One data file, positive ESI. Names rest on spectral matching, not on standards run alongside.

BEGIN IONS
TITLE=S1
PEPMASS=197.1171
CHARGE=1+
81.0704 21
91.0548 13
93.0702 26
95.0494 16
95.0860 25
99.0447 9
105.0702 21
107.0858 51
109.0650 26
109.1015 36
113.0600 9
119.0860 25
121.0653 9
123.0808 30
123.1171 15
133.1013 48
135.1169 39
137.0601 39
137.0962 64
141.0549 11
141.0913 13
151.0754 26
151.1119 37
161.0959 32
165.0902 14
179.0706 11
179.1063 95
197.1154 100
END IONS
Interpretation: Losses: H2O (water) to 179.1063. Tentative: Loliolide (C11H16O3, [M+H]+), CC1(C)CC(O)CC2(C)OC(=O)C=C12, or a close isomer. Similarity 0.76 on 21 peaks. Eluted at 869 s.

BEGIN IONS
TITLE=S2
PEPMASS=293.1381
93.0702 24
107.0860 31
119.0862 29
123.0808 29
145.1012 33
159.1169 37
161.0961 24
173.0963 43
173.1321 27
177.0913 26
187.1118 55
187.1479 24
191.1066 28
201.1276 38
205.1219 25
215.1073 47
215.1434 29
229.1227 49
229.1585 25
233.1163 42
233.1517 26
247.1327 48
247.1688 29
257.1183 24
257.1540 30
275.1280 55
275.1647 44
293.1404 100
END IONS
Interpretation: No confident match or formula. Eluted at 840 s.

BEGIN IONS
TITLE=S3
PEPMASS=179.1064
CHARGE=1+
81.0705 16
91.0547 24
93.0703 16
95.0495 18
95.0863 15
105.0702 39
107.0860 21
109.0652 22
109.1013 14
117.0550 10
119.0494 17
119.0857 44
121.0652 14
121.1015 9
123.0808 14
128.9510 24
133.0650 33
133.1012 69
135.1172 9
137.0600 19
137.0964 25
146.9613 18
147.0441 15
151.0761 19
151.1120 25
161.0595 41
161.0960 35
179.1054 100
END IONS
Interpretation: Ion formula C11H15O2+; adduct and structure open. Eluted at 847 s.

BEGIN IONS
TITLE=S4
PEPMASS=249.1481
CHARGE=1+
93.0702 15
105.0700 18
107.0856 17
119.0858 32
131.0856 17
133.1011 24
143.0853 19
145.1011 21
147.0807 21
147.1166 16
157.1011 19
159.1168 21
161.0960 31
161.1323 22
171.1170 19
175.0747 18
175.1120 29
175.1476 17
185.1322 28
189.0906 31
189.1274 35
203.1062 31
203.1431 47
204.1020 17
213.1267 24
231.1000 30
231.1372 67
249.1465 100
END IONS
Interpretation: Formula C15H20O3, ion [M+H]+. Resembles parthenolide (C=C1C(=O)OC2C1CCC(C)=CCCC1(C)OC21) but not peak for peak; possibly an isomer. The spectrum does not separate it from Damsin (C=C1C(=O)OC2C1CCC(C)C1CCC(=O)C12C). Eluted at 866 s.

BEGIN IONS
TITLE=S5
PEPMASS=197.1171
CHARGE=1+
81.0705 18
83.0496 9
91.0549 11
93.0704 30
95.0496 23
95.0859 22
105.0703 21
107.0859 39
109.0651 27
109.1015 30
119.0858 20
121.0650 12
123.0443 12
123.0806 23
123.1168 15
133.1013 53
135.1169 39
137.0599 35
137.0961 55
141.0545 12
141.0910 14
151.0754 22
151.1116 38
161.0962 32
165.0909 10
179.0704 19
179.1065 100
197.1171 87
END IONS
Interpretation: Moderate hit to Loliolide, CC1(C)CC(O)CC2(C)OC(=O)C=C12; C11H16O3 as [M+H]+. The formula is firmer than the structure. (Benzofurans). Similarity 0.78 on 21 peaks. Eluted at 829 s.

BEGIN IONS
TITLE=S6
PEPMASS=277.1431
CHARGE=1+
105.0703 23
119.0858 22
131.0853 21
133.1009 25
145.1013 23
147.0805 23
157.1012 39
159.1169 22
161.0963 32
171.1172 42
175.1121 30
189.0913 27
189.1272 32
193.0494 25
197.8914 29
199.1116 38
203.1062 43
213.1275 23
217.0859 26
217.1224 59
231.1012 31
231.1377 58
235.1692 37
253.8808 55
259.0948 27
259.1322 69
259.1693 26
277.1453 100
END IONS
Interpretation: Unassigned. Eluted at 852 s.

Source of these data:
Source given for the study: environmental samples
Instrument: Q Exactive
Preparation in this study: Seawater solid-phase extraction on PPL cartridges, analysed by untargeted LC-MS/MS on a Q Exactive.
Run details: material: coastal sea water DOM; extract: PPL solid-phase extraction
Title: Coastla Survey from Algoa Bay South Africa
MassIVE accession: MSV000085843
